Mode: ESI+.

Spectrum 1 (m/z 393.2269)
intense [> 50 %]: m/z 219.1009 [C13H15O3+ loss of C9H18O3] / 339.1953 [C22H27O3+ loss of 3 H2O] / 357.2055 [C22H29O4+ loss of 2 H2O] / 375.2159 [C22H31O5+ loss of H2O]
moderate [10–50 %]: m/z 207.1005 [C12H15O3+ loss of C10H18O3] / 220.1038 / 249.1113 [C14H17O4+ loss of C8H16O2] / 297.1483 [C19H21O3+ loss of C3H12O3] / 299.1631 [C19H23O3+ loss of C3H10O3] / 340.1985 / 358.2084 / 376.2183
faint [≤ 10 %]: m/z 175.1099 [C12H15O+] / 313.1804 [C20H25O3+ loss of C2H8O3]
ID: The ion is C22H33O6+. RT 6.5 min.

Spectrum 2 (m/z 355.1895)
intense [> 50 %]: m/z 219.1004 [C13H15O3+ loss of C9H12O] / 297.1486 [C19H21O3+ loss of C3H6O] / 313.1789 [C20H25O3+ loss of C2H2O] / 339.1949
moderate [10–50 %]: m/z 173.0955 [C12H13O+ loss of C10H14O3] / 213.0910 [C14H13O2+ loss of C8H14O2] / 227.1039 [C15H15O2+ loss of C7H12O2] / 233.1163 [C14H17O3+ loss of C8H10O] / 241.0853 [C15H13O3+ loss of C7H14O] / 279.1342 [C19H19O2+ loss of C3H8O2] / 283.1333 [C18H19O3+ loss of C4H8O] / 298.1483 / 337.1807 / 355.1899 [precursor]
ID: Ion formula probably C22H27O4+. Possibly formed in the source. RT 6.5 min.

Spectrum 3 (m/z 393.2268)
intense [> 50 %]: m/z 219.1006 [C13H15O3+ loss of C9H18O3] / 339.1952 [C22H27O3+ loss of 3 H2O] / 357.2057 [C22H29O4+ loss of 2 H2O] / 375.2170 [C22H31O5+ loss of H2O]
moderate [10–50 %]: m/z 207.0999 [C12H15O3+ loss of C10H18O3] / 220.1053 / 249.1109 [C14H17O4+ loss of C8H16O2] / 297.1478 [C19H21O3+ loss of C3H12O3] / 299.1634 [C19H23O3+ loss of C3H10O3] / 340.1994 / 358.2091 / 376.2204
faint [≤ 10 %]: m/z 175.1102 [C12H15O+] / 235.0928
ID: The ion is C22H33O6+. RT 6.5 min.

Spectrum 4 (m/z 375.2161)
intense [> 50 %]: m/z 219.1003 [C13H15O3+ loss of C9H16O2]
moderate [10–50 %]: m/z 220.1036 / 341.2112 / 357.2049 [C22H29O4+ loss of H2O] / 359.2208
faint [≤ 10 %]: m/z 207.0996 [C12H15O3+ loss of C10H16O2] / 231.1018 [C14H15O3+ loss of C8H16O2] / 233.1130 / 237.1113 / 249.1108 [C14H17O4+ loss of C8H14O] / 297.1481 / 313.1750 / 339.1926 [C22H27O3+ loss of 2 H2O] / 375.2154 [precursor]
ID: The ion is C22H31O5+. RT 6.4 min.

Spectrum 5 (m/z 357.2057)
intense [> 50 %]: m/z 219.1010 [C13H15O3+ loss of C9H14O]
moderate [10–50 %]: m/z 220.1034 / 259.1313 [C16H19O3+ loss of C6H10O] / 297.1479 [C19H21O3+ loss of C3H8O] / 339.1947 [C22H27O3+ loss of H2O]
faint [≤ 10 %]: m/z 175.1104 [C12H15O+ loss of C10H14O3] / 207.1013 [C12H15O3+ loss of C10H14O] / 213.0898 [C14H13O2+ loss of C8H16O2] / 233.1150 [C14H17O3+ loss of C8H12O] / 241.0840 [C15H13O3+ loss of C7H16O] / 299.1620 [C19H23O3+ loss of C3H6O] / 311.1634 [C20H23O3+ loss of C2H6O] / 340.1994 / 341.2093
ID: The ion is C22H29O4+. RT 6.6 min.

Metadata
Source given for the study: food metagenome
MS platform: maXis
Study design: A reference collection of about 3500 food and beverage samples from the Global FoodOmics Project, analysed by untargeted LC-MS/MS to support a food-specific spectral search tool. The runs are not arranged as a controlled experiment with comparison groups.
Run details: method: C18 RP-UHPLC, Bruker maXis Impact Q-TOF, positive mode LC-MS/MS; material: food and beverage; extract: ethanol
Dataset: Global Foodomics dataset 3500
